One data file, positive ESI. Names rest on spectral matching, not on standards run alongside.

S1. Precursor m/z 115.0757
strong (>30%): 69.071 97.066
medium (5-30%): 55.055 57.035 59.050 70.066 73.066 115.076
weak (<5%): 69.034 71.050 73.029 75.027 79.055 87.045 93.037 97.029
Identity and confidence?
Ion formula C6H11O2+; adduct and structure open. Class: Lactones. Estimated probability 1.00. Eluted at 10.7 min.
Annotated peaks: 55.055: C4H7+ (C2H4O2 lost); 57.035: C3H5O+ (C3H6O lost); 59.050: C3H7O+ (C3H4O lost); 69.034: C4H5O+ (C2H6O lost); 69.071: C5H9+ (CH2O2 lost); 73.066: C4H9O+ (C2H2O lost); 97.066: C6H9O+ (H2O lost); 115.076: C6H11O2+ precursor

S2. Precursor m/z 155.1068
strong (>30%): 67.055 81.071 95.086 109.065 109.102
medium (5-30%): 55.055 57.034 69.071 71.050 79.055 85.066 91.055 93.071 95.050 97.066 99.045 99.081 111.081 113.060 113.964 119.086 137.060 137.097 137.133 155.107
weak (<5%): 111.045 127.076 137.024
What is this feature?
C9H15O2+; most likely C9H14O2 as [M+H]+. No structure assigned. Estimated probability 0.82. Eluted at 10.7 min.
Annotated peaks: 55.055: C4H7+; 57.034: C3H5O+ (C6H10O lost); 67.055: C5H7+ (C4H8O2 lost); 69.071: C5H9+ (C4H6O2 lost); 71.050: C4H7O+ (C5H8O lost); 79.055: C6H7+ (C3H8O2 lost); 81.071: C6H9+ (C3H6O2 lost); 85.066: C5H9O+ (C4H6O lost); 91.055: C7H7+ (C2H8O2 lost); 93.071: C7H9+ (C2H6O2 lost); 95.050: C6H7O+ (C3H8O lost); 95.086: C7H11+ (C2H4O2 lost); 97.066: C6H9O+ (C3H6O lost); 99.045: C5H7O2+ (C4H8 lost); 99.081: C6H11O+ (C3H4O lost); 109.065: C7H9O+ (C2H6O lost); 109.102: C8H13+ (CH2O2 lost); 111.081: C7H11O+ (C2H4O lost); 113.060: C6H9O2+ (C3H6 lost); 119.086: C9H11+ (2 H2O lost); 137.097: C9H13O+ (H2O lost); 155.107: C9H15O2+ precursor
Candidates for C9H14O2 [M+H]+, with the chance of each: 21% 5-pent-1-enyloxolan-2-one, CCCC=CC1CCC(=O)O1; 79% other

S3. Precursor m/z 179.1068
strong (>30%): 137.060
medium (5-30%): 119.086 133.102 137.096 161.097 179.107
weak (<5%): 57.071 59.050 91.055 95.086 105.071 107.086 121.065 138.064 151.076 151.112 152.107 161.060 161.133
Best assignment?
Ion formula C11H15O2+; adduct and structure open. Estimated probability 1.00. Eluted at 10.8 min.
Annotated peaks: 119.086: C9H11+ (C2H4O2 lost); 133.102: C10H13+ (CH2O2 lost); 137.060: C8H9O2+ (C3H6 lost); 151.112: C10H15O+ (CO lost); 161.097: C11H13O+ (H2O lost); 179.107: C11H15O2+ precursor

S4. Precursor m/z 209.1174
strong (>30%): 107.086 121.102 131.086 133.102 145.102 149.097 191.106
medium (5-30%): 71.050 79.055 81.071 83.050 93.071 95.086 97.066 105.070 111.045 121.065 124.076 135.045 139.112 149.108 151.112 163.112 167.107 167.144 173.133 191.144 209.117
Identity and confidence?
Ion formula C12H17O3+; adduct and structure open. Estimated probability 1.00. Eluted at 10.8 min.
Annotated peaks: 71.050: C4H7O+; 79.055: C6H7+; 81.071: C6H9+; 83.050: C5H7O+; 93.071: C7H9+; 95.086: C7H11+; 97.066: C6H9O+; 105.070: C8H9+; 107.086: C8H11+; 111.045: C6H7O2+ (C6H10O lost); 121.065: C8H9O+ (C4H8O2 lost); 121.102: C9H13+ (C3H4O3 lost); 131.086: C10H11+ (C2H6O3 lost); 133.102: C10H13+ (C2H4O3 lost); 135.045: C8H7O2+ (C4H10O lost); 139.112: C9H15O+ (C3H2O2 lost); 145.102: C11H13+ (CH2O2 + H2O lost); 149.097: C10H13O+ (C2H4O2 lost); 151.112: C10H15O+ (C2H2O2 lost); 163.112: C11H15O+ (CH2O2 lost); 167.107: C10H15O2+ (C2H2O lost); 209.117: C12H17O3+ precursor

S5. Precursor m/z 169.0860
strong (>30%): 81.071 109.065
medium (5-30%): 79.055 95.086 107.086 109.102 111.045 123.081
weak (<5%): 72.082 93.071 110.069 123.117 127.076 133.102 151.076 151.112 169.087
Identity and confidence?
C9H13O3+; most likely C9H12O3 as [M+H]+. No structure assigned. Estimated probability 0.93. Eluted at 10.8 min.
Annotated peaks: 79.055: C6H7+ (C3H6O3 lost); 81.071: C6H9+ (C3H4O3 lost); 95.086: C7H11+ (C2H2O3 lost); 107.086: C8H11+ (CH2O3 lost); 109.065: C7H9O+ (C2H4O2 lost); 111.045: C6H7O2+ (C3H6O lost); 123.081: C8H11O+ (CH2O2 lost); 169.087: C9H13O3+ precursor
Candidates for C9H12O3 [M+H]+, with the chance of each: 13% 3-methyl-2-(3-oxobutyl)-2H-furan-5-one, CC(=O)CCC1OC(=O)C=C1C; 10% 3,5-dimethyl-5-(2-oxopropyl)furan-2-one, CC(=O)CC1(C)C=C(C)C(=O)O1; 5% CC(=O)CCC1=C(C)COC1=O (in silico); 72% other

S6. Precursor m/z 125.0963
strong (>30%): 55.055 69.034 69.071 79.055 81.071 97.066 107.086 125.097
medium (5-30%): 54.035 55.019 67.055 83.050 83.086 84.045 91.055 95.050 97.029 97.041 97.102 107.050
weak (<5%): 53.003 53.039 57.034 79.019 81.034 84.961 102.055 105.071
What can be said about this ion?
Ion formula C8H13O+; adduct and structure open. Estimated probability 1.00. Eluted at 10.8 min.
Annotated peaks: 53.039: C4H5+ (C4H8O lost); 55.019: C3H3O+ (C5H10 lost); 55.055: C4H7+ (C4H6O lost); 57.034: C3H5O+ (C5H8 lost); 67.055: C5H7+ (C3H6O lost); 69.034: C4H5O+ (C4H8 lost); 69.071: C5H9+ (C3H4O lost); 79.055: C6H7+ (C2H6O lost); 81.034: C5H5O+ (C3H8 lost); 81.071: C6H9+ (C2H4O lost); 83.050: C5H7O+ (C3H6 lost); 83.086: C6H11+ (C2H2O lost); 91.055: C7H7+ (CH6O lost); 95.050: C6H7O+ (C2H6 lost); 97.066: C6H9O+ (C2H4 lost); 97.102: C7H13+ (CO lost); 107.086: C8H11+ (H2O lost); 125.097: C8H13O+ precursor

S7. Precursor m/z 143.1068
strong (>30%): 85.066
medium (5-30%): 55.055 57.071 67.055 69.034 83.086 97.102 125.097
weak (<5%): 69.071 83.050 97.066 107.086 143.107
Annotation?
Ion formula C8H15O2+; adduct and structure open. Estimated probability 0.96. Eluted at 10.8 min.
Annotated peaks: 55.055: C4H7+ (C4H8O2 lost); 57.071: C4H9+ (C4H6O2 lost); 67.055: C5H7+ (C3H8O2 lost); 69.034: C4H5O+ (C4H10O lost); 69.071: C5H9+ (C3H6O2 lost); 83.086: C6H11+ (C2H4O2 lost); 85.066: C5H9O+ (C3H6O lost); 97.102: C7H13+ (CH2O2 lost); 125.097: C8H13O+ (H2O lost); 143.107: C8H15O2+ precursor

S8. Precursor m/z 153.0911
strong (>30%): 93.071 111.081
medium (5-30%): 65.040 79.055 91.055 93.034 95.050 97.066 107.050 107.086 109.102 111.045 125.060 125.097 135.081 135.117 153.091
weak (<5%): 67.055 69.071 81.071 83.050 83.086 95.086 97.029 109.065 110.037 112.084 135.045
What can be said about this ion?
Ion formula C9H13O2+; adduct and structure open. Estimated probability 1.00. Eluted at 10.8 min.
Annotated peaks: 65.040: C5H5+ (C4H8O2 lost); 67.055: C5H7+ (C4H6O2 lost); 79.055: C6H7+ (C3H6O2 lost); 91.055: C7H7+ (C2H6O2 lost); 93.034: C6H5O+ (C3H8O lost); 93.071: C7H9+ (C2H4O2 lost); 95.050: C6H7O+ (C3H6O lost); 97.066: C6H9O+ (C3H4O lost); 107.050: C7H7O+ (C2H6O lost); 107.086: C8H11+ (CH2O2 lost); 109.102: C8H13+ (CO2 lost); 111.045: C6H7O2+ (C3H6 lost); 111.081: C7H11O+ (C2H2O lost); 125.060: C7H9O2+ (C2H4 lost); 125.097: C8H13O+ (CO lost); 135.081: C9H11O+ (H2O lost); 153.091: C9H13O2+ precursor

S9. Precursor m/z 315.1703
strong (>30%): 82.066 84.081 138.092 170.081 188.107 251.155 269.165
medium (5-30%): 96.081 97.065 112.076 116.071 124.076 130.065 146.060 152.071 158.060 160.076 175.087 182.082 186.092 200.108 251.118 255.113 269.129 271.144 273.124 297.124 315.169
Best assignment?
Ion formula probably C18H23N2O3+. Estimated probability 0.57. Eluted at 10.9 min.
Annotated peaks: 82.066: C5H8N+; 84.081: C5H10N+; 96.081: C6H10N+; 97.065: C6H9O+; 112.076: C6H10NO+; 116.071: C5H10NO2+; 124.076: C7H10NO+; 130.065: C9H8N+; 138.092: C8H12NO+; 146.060: C9H8NO+; 152.071: C8H10NO2+; 158.060: C10H8NO+; 160.076: C10H10NO+; 170.081: C8H12NO3+; 175.087: C10H11N2O+; 182.082: C9H12NO3+; 186.092: C12H12NO+; 188.107: C12H14NO+; 200.108: C13H14NO+; 251.118: C16H15N2O+ (C2H8O2 lost); 251.155: C17H19N2+ (CH2O2 + H2O lost); 255.113: C15H15N2O2+ (C3H8O lost); 269.129: C16H17N2O2+ (C2H6O lost); 269.165: C17H21N2O+ (CH2O2 lost); 273.124: C15H17N2O3+ (C3H6 lost); 315.169: C18H23N2O3+ precursor

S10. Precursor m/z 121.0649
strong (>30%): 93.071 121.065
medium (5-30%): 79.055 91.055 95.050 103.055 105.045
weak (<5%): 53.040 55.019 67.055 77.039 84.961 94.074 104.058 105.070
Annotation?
Ion formula C8H9O+; adduct and structure open. Class: Benzene and substituted derivatives. Estimated probability 1.00. Eluted at 10.9 min.
Annotated peaks: 67.055: C5H7+ (C3H2O lost); 77.039: C6H5+ (C2H4O lost); 79.055: C6H7+ (C2H2O lost); 91.055: C7H7+ (CH2O lost); 93.071: C7H9+ (CO lost); 95.050: C6H7O+ (C2H2 lost); 103.055: C8H7+ (H2O lost); 121.065: C8H9O+ precursor

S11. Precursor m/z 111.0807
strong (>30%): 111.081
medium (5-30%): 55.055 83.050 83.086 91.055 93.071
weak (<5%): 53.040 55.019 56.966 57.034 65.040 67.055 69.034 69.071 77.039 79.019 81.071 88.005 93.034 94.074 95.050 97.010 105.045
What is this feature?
Ion formula C7H11O+; adduct and structure open. Estimated probability 1.00. Eluted at 10.9 min.
Annotated peaks: 55.019: C3H3O+ (C4H8 lost); 55.055: C4H7+ (C3H4O lost); 67.055: C5H7+ (C2H4O lost); 69.034: C4H5O+ (C3H6 lost); 69.071: C5H9+ (C2H2O lost); 81.071: C6H9+ (CH2O lost); 83.050: C5H7O+ (C2H4 lost); 83.086: C6H11+ (CO lost); 93.071: C7H9+ (H2O lost); 95.050: C6H7O+ (CH4 lost); 111.081: C7H11O+ precursor

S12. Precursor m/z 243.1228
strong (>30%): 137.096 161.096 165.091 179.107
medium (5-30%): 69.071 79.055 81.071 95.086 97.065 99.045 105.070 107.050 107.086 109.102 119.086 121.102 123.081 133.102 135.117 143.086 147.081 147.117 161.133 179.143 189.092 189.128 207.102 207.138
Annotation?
C12H19O5+; most likely C12H18O5 as [M+H]+. No structure assigned. Estimated probability 0.87. Eluted at 10.9 min.
Annotated peaks: 69.071: C5H9+; 79.055: C6H7+; 81.071: C6H9+; 95.086: C7H11+; 97.065: C6H9O+; 99.045: C5H7O2+; 105.070: C8H9+; 107.050: C7H7O+; 107.086: C8H11+; 109.102: C8H13+; 119.086: C9H11+; 121.102: C9H13+; 123.081: C8H11O+; 133.102: C10H13+; 135.117: C10H15+; 137.096: C9H13O+; 143.086: C11H11+; 147.081: C10H11O+ (C2H8O4 lost); 147.117: C11H15+ (CH4O5 lost); 161.096: C11H13O+ (CH6O4 lost); 165.091: C10H13O2+ (C2H6O3 lost); 179.107: C11H15O2+ (CH2O2 + H2O lost); 189.092: C12H13O2+ (3 H2O lost); 207.102: C12H15O3+ (2 H2O lost)

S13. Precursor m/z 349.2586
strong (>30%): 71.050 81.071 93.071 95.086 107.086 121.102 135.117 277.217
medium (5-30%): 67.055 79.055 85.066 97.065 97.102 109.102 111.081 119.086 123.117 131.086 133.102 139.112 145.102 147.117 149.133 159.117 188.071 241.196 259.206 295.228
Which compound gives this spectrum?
C18H37O6+; most likely C18H36O6 as [M+H]+. No structure assigned. Class: Fatty Acyls. Estimated probability 0.97. Eluted at 10.9 min.
Annotated peaks: 67.055: C5H7+; 71.050: C4H7O+; 79.055: C6H7+; 81.071: C6H9+; 85.066: C5H9O+; 93.071: C7H9+; 95.086: C7H11+; 97.065: C6H9O+; 97.102: C7H13+; 107.086: C8H11+; 109.102: C8H13+; 111.081: C7H11O+; 119.086: C9H11+; 121.102: C9H13+; 123.117: C9H15+; 131.086: C10H11+; 133.102: C10H13+; 135.117: C10H15+; 139.112: C9H15O+; 145.102: C11H13+; 147.117: C11H15+; 149.133: C11H17+; 159.117: C12H15+; 259.206: C18H27O+ (H10O5 lost); 277.217: C18H29O2+ (H8O4 lost); 295.228: C18H31O3+ (3 H2O lost)
Candidates for C18H36O6 [M+H]+, with the chance of each: 19% 9,10,12,13-Tetrahydroxyoctadecanoic acid, CCCCCC(O)C(O)CC(O)C(O)CCCCCCCC(=O)O; 5% O=C(O)CCCCCCCC(O)CCC(O)C(O)CCCCCO (in silico); 76% other

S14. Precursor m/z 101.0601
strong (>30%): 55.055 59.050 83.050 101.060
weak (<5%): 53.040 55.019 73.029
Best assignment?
Ion formula C5H9O2+; adduct and structure open. Class: Lactones. Estimated probability 1.00. Eluted at 11.0 min.
Annotated peaks: 55.055: C4H7+ (CH2O2 lost); 59.050: C3H7O+ (C2H2O lost); 83.050: C5H7O+ (H2O lost); 101.060: C5H9O2+ precursor

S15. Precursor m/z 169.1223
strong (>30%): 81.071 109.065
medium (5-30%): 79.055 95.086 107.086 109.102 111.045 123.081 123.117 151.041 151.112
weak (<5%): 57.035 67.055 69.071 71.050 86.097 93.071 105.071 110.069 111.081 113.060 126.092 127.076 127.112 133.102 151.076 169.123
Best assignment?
Ion formula C10H17O2+; adduct and structure open. Estimated probability 1.00. Eluted at 11.0 min.
Annotated peaks: 79.055: C6H7+ (C4H10O2 lost); 81.071: C6H9+ (C4H8O2 lost); 93.071: C7H9+ (C3H8O2 lost); 95.086: C7H11+ (C3H6O2 lost); 107.086: C8H11+ (C2H6O2 lost); 109.065: C7H9O+ (C3H8O lost); 109.102: C8H13+ (C2H4O2 lost); 111.045: C6H7O2+ (C4H10 lost); 111.081: C7H11O+ (C3H6O lost); 123.081: C8H11O+ (C2H6O lost); 123.117: C9H15+ (CH2O2 lost); 151.112: C10H15O+ (H2O lost); 169.123: C10H17O2+ precursor

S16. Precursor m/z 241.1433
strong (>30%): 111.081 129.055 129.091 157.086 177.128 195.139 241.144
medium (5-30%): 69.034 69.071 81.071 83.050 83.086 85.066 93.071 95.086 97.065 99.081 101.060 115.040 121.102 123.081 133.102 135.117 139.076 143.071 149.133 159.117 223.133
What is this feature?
C13H21O4+; most likely C13H20O4 as [M+H]+. No structure assigned. Estimated probability 0.89. Eluted at 11.0 min.
Annotated peaks: 69.034: C4H5O+; 69.071: C5H9+; 81.071: C6H9+; 83.050: C5H7O+; 83.086: C6H11+; 85.066: C5H9O+; 93.071: C7H9+; 95.086: C7H11+; 97.065: C6H9O+; 99.081: C6H11O+; 101.060: C5H9O2+; 111.081: C7H11O+; 115.040: C5H7O3+; 121.102: C9H13+; 123.081: C8H11O+; 129.055: C6H9O3+; 129.091: C7H13O2+; 133.102: C10H13+; 135.117: C10H15+; 139.076: C8H11O2+; 143.071: C7H11O3+ (C6H10O lost); 149.133: C11H17+ (C2H4O4 lost); 157.086: C8H13O3+ (C5H8O lost); 159.117: C12H15+ (CH6O4 lost); 177.128: C12H17O+ (CH2O2 + H2O lost); 195.139: C12H19O2+ (CH2O2 lost); 223.133: C13H19O3+ (H2O lost); 241.144: C13H21O4+ precursor

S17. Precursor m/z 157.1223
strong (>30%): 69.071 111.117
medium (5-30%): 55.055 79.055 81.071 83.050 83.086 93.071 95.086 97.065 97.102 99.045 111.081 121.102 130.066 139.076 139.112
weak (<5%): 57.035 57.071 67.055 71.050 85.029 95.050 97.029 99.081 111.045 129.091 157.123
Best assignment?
C9H17O2+; most likely C9H16O2 as [M+H]+. No structure assigned. Class: Lactones. Estimated probability 0.98. Eluted at 11.0 min.
Annotated peaks: 55.055: C4H7+; 57.071: C4H9+; 67.055: C5H7+ (C4H10O2 lost); 69.071: C5H9+ (C4H8O2 lost); 71.050: C4H7O+ (C5H10O lost); 79.055: C6H7+ (C3H10O2 lost); 81.071: C6H9+ (C3H8O2 lost); 83.050: C5H7O+ (C4H10O lost); 83.086: C6H11+ (C3H6O2 lost); 93.071: C7H9+ (C2H8O2 lost); 95.086: C7H11+ (C2H6O2 lost); 97.065: C6H9O+ (C3H8O lost); 97.102: C7H13+ (C2H4O2 lost); 99.045: C5H7O2+ (C4H10 lost); 99.081: C6H11O+ (C3H6O lost); 111.081: C7H11O+ (C2H6O lost); 111.117: C8H15+ (CH2O2 lost); 121.102: C9H13+ (2 H2O lost); 139.112: C9H15O+ (H2O lost); 157.123: C9H17O2+ precursor
Candidates for C9H16O2 [M+H]+, with the chance of each: 5% Delta-nonalactone, CCCCC1CCCC(=O)O1; 4% 5-butan-2-yl-3-methyloxolan-2-one, CCC(C)C1CC(C)C(=O)O1; 4% 3-methyl-6-propyloxan-2-one, CCCC1CCC(C)C(=O)O1; 4% 7-ethyl-3-methyloxepan-2-one, CCC1CCCC(C)C(=O)O1; 83% other

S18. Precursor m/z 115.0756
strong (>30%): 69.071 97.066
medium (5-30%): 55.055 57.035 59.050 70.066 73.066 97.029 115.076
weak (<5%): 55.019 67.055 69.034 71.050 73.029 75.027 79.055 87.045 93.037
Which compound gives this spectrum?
Formula only (level 4): ion C6H11O2+; adduct uncertain. Eluted at 11.0 min.
Annotated peaks: 55.055: C4H7+ (C2H4O2 lost); 57.035: C3H5O+ (C3H6O lost); 59.050: C3H7O+ (C3H4O lost); 69.034: C4H5O+ (C2H6O lost); 69.071: C5H9+ (CH2O2 lost); 73.066: C4H9O+ (C2H2O lost); 97.066: C6H9O+ (H2O lost); 115.076: C6H11O2+ precursor

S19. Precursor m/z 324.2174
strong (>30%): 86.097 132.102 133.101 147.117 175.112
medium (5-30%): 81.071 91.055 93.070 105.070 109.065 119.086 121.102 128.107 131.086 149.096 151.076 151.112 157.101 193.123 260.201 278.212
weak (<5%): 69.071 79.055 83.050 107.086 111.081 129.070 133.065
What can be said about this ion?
[M+H]+ of C18H29NO4. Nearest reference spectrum JA-L-Ile, OC(=O)C(NC(=O)CC1CCC(=O)C1CC=CCC)C(C)CC; the fit is partial, so an isomer is as likely. (Carboxylic acids and derivatives). Eluted at 11.0 min.
Annotated peaks: 69.071: C5H9+; 79.055: C6H7+; 81.071: C6H9+; 83.050: C5H7O+; 86.097: C5H12N+; 91.055: C7H7+; 93.070: C7H9+; 105.070: C8H9+; 107.086: C8H11+; 109.065: C7H9O+; 111.081: C7H11O+; 119.086: C9H11+; 121.102: C9H13+; 128.107: C7H14NO+; 131.086: C10H11+; 132.102: C6H14NO2+; 133.101: C10H13+; 147.117: C11H15+; 149.096: C10H13O+; 151.112: C10H15O+; 175.112: C12H15O+; 193.123: C12H17O2+; 260.201: C17H26NO+ (CH2O2 + H2O lost); 278.212: C17H28NO2+ (CH2O2 lost)

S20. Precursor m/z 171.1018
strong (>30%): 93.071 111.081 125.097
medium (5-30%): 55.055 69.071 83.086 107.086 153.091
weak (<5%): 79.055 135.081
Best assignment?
Ion formula C9H15O3+; adduct and structure open. Estimated probability 1.00. Eluted at 11.0 min.
Annotated peaks: 55.055: C4H7+; 69.071: C5H9+; 83.086: C6H11+ (C3H4O3 lost); 93.071: C7H9+ (C2H6O3 lost); 107.086: C8H11+ (CH2O2 + H2O lost); 111.081: C7H11O+ (C2H4O2 lost); 125.097: C8H13O+ (CH2O2 lost); 153.091: C9H13O2+ (H2O lost)

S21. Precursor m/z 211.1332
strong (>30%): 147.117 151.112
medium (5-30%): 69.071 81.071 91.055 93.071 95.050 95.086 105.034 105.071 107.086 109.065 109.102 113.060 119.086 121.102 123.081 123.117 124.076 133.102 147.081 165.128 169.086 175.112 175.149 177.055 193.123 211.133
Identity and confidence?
Ion formula C12H19O3+; adduct and structure open. May be an in-source fragment. Estimated probability 1.00. Eluted at 11.0 min.
Annotated peaks: 69.071: C5H9+; 81.071: C6H9+; 91.055: C7H7+; 93.071: C7H9+; 95.050: C6H7O+; 95.086: C7H11+; 105.034: C7H5O+; 105.071: C8H9+; 107.086: C8H11+; 109.065: C7H9O+; 109.102: C8H13+; 113.060: C6H9O2+ (C6H10O lost); 119.086: C9H11+ (C3H8O3 lost); 121.102: C9H13+ (C3H6O3 lost); 123.081: C8H11O+ (C4H8O2 lost); 123.117: C9H15+ (C3H4O3 lost); 133.102: C10H13+ (C2H6O3 lost); 147.081: C10H11O+ (C2H8O2 lost); 147.117: C11H15+ (CH2O2 + H2O lost); 151.112: C10H15O+ (C2H4O2 lost); 165.128: C11H17O+ (CH2O2 lost); 169.086: C9H13O3+ (C3H6 lost); 175.112: C12H15O+ (2 H2O lost); 193.123: C12H17O2+ (H2O lost); 211.133: C12H19O3+ precursor

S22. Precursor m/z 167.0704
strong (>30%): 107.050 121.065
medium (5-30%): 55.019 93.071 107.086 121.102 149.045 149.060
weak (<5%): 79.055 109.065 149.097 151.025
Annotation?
Ion formula C9H11O3+; adduct and structure open. Estimated probability 1.00. Eluted at 11.1 min.
Annotated peaks: 55.019: C3H3O+; 93.071: C7H9+ (C2H2O3 lost); 107.050: C7H7O+ (C2H4O2 lost); 121.065: C8H9O+ (CH2O2 lost); 149.060: C9H9O2+ (H2O lost)

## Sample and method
Sample origin: Mus musculus
Mass spectrometer: Q-Exactive
Study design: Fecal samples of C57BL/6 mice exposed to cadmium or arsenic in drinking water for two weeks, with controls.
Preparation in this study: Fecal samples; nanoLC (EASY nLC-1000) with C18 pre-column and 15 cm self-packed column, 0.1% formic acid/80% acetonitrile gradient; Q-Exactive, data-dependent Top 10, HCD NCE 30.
Run details: method: nanoLC Q-Exactive positive DDA; material: feces; medium: drinking water; time: 2 weeks exposure; strain: C57BL/6
Data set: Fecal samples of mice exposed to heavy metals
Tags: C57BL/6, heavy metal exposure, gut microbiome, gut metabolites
